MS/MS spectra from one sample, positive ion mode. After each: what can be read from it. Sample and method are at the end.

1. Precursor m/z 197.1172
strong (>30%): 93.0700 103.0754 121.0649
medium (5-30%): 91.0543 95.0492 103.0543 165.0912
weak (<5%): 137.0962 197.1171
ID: Peaks explained: 121.0649 C8H9O+, 103.0754 C5H11O2+, 95.0492 C6H7O+, 93.0700 C7H9+. Ion formula C11H17O3+; adduct and structure open. Estimated probability 1.00. It comes off at 7.5 min.

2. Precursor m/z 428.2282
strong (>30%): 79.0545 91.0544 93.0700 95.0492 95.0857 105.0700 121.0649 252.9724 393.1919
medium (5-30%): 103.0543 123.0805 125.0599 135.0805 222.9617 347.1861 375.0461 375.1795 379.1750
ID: Main product ions: 121.0649 C8H9O+, 93.0700 C7H9+, 79.0545 C6H7+. C21H34NO8+; most likely C21H30O8 as [M+NH4]+. No structure assigned. Estimated probability 0.99. It comes off at 7.5 min.

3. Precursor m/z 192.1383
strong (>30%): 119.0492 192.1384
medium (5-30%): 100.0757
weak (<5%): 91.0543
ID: Main product ions: 119.0492 C8H7O+, 100.0757 C5H10NO+. DEET, CCN(CC)C(=O)c1cccc(C)c1; C12H17NO, [M+H]+. No standard was run. Likely class: Benzene and substituted derivatives. Estimated probability 0.94. It comes off at 7.6 min.
Candidates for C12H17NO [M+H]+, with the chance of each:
- DEET, CCN(CC)C(=O)c1cccc(C)c1 (94%)
- none of these (6%)

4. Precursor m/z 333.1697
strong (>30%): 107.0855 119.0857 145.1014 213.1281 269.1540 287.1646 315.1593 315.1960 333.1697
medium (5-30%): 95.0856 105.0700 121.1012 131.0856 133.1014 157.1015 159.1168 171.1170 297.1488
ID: Fragment formulas: 315.1593 C19H23O4+, 287.1646 C18H23O3+, 269.1540 C18H21O2+, 119.0857 C9H11+. Ion formula C19H25O5+; adduct and structure open. Estimated probability 1.00. It comes off at 7.6 min.

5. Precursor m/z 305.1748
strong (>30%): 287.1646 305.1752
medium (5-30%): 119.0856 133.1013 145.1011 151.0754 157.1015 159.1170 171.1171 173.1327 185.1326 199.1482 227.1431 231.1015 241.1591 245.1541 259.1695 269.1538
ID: Peaks explained: 287.1646 C18H23O3+, 269.1538 C18H21O2+, 259.1695 C17H23O2+, 245.1541 C16H21O2+, 157.1015 C12H13+, 119.0856 C9H11+. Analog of parthenolide (C=C1C(=O)OC2C1CCC(C)=CCCC1(C)OC21); mass difference +56.0262, +C3H4O. That gives C18H24O4 ([M+H]+). The scaffold is a hypothesis. It comes off at 7.6 min.

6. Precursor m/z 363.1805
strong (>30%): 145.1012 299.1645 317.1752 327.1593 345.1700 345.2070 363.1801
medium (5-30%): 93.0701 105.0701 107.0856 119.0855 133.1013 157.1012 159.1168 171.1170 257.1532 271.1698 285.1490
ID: Assigned ions: 345.1700 C20H25O5+, 327.1593 C20H23O4+, 299.1645 C19H23O3+. Ion formula C20H27O6+; adduct and structure open. Estimated probability 1.00. It comes off at 7.6 min.

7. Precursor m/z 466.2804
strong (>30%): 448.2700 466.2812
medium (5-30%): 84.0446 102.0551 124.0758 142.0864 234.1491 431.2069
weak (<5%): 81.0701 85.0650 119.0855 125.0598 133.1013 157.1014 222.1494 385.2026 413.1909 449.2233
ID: Assigned ions: 448.2700 C25H38NO6+, 102.0551 C4H8NO2+. Ion formula C25H40NO7+; adduct and structure open. Estimated probability 1.00. It comes off at 7.7 min.

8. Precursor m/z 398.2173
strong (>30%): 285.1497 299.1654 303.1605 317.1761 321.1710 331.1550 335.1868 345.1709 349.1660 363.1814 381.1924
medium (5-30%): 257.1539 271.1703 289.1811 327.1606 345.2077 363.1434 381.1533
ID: Peaks explained: 363.1814 C20H27O6+, 345.1709 C20H25O5+, 331.1550 C19H23O5+, 299.1654 C19H23O3+, 285.1497 C18H21O3+, 257.1539 C17H21O2+. C20H32NO7+; most likely C20H28O7 as [M+NH4]+. No structure assigned. Estimated probability 0.92. It comes off at 7.7 min.

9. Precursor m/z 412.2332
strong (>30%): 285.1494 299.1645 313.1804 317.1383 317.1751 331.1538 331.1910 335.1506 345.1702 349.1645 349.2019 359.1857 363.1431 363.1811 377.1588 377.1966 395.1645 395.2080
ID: Fragment formulas: 377.1966 C21H29O6+, 359.1857 C21H27O5+, 349.1645 C19H25O6+. C21H34NO7+; most likely C21H30O7 as [M+NH4]+. No structure assigned. Estimated probability 0.93. It comes off at 7.7 min.

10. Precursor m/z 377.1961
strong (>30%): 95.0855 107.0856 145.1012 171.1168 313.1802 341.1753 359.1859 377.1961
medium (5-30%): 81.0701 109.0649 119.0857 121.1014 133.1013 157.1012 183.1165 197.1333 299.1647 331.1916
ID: Fragments: 359.1859 C21H27O5+, 341.1753 C21H25O4+. Ion formula C21H29O6+; adduct and structure open. Likely class: Prenol lipids. Estimated probability 1.00. It comes off at 7.7 min.

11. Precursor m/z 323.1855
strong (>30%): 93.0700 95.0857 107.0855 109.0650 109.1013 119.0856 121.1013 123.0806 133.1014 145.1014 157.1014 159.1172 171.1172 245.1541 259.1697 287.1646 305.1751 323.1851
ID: Peaks explained: 305.1751 C18H25O4+, 287.1646 C18H23O3+, 259.1697 C17H23O2+, 245.1541 C16H21O2+. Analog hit: Verrucarol | CC1=CC2OC3CC(O)C(C)(C2(CO)CC1)C31CO1 | [M+H]+ | delta +56.0262 | +C3H4O. So [M+H]+ of C18H26O5. The link is tentative. It comes off at 7.7 min.

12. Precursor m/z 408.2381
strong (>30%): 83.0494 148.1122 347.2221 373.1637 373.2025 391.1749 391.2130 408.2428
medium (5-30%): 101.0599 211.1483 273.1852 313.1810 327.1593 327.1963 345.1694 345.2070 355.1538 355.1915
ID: Fragments: 391.2130 C22H31O6+, 347.2221 C21H31O4+, 345.2070 C21H29O4+, 83.0494 C5H7O+. Ion formula C22H34NO6+; adduct and structure open. Estimated probability 0.91. It comes off at 7.7 min.

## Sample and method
Source given for the study: environmental samples
MS platform: Q Exactive
Study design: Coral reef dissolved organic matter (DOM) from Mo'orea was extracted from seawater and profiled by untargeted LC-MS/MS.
Method: Q Exactive LC-MS/MS, PPL extract
Material: seawater DOM (PPL extract)
Setting: coral reef, Mo'orea
Project: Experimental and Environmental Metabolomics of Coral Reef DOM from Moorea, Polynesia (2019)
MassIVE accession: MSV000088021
